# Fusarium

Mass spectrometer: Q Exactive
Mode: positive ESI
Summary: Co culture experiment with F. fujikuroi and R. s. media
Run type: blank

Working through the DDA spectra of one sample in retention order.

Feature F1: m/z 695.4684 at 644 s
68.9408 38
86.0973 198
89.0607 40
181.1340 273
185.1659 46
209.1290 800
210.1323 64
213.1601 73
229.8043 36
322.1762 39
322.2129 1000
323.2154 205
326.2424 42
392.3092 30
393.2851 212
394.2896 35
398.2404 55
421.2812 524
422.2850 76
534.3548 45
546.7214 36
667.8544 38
No confident match or formula.

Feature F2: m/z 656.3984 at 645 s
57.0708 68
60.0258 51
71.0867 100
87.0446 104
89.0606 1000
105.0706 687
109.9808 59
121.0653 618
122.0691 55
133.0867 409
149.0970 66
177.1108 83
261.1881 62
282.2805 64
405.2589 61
Likely formula C34H54O11 ([M+NH4]+, ion C34H58NO11+). (p = 0.93).
Possible structures for C34H54O11 [M+NH4]+ (probability): CC(c1ccccc1)c1ccc(OCCOCCOCCOCCOCCOCCOCCOCCOCCOCCO)cc1 (in silico) (0.08) | CC(c1ccccc1)c1ccccc1OCCOCCOCCOCCOCCOCCOCCOCCOCCOCCO (in silico) (0.03) | none of these (0.89)
Assigned peaks: 57.0708 = C4H9+ | 71.0867 = C5H11+ | 87.0446 = C4H7O2+ | 89.0606 = C4H9O2+ | 105.0706 = C8H9+ | 121.0653 = C8H9O+ | 133.0867 = C6H13O3+ | 149.0970 = C10H13O+ | 282.2805 = C18H36NO+

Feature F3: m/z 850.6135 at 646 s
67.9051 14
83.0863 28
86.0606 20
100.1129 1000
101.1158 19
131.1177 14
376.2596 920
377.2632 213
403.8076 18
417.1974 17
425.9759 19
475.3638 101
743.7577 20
Unknown.

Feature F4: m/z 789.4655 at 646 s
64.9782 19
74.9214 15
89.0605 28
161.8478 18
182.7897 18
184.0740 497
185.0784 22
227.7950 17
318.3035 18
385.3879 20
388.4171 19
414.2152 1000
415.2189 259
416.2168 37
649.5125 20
Not annotated.

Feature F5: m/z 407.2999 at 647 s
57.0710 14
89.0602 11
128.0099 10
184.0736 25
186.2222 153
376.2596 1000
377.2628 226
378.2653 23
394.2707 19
Unknown.

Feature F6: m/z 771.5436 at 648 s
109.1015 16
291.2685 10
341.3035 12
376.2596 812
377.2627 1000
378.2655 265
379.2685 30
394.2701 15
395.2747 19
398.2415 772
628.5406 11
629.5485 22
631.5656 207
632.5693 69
Unknown.

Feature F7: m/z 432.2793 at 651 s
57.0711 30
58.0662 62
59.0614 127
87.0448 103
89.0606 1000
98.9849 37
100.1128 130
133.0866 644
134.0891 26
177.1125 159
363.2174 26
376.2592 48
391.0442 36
[M+NH4]+ of C18H38O10: Nonaethylene glycol, OCCOCCOCCOCCOCCOCCOCCOCCOCCO, or an isomer much like it. (p = 0.90).
Possible structures for C18H38O10 [M+NH4]+ (probability): Nonaethylene glycol, OCCOCCOCCOCCOCCOCCOCCOCCOCCO (0.42) | none of these (0.58)
Assigned peaks: 87.0448 = C4H7O2+ | 89.0606 = C4H9O2+ | 133.0866 = C6H13O3+ | 177.1125 = C8H17O4+

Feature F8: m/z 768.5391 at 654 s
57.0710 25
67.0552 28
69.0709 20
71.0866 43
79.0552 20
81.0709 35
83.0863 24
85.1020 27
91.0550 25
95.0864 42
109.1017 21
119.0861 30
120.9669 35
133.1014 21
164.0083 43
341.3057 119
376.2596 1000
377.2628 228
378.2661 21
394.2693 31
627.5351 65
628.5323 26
Unknown.
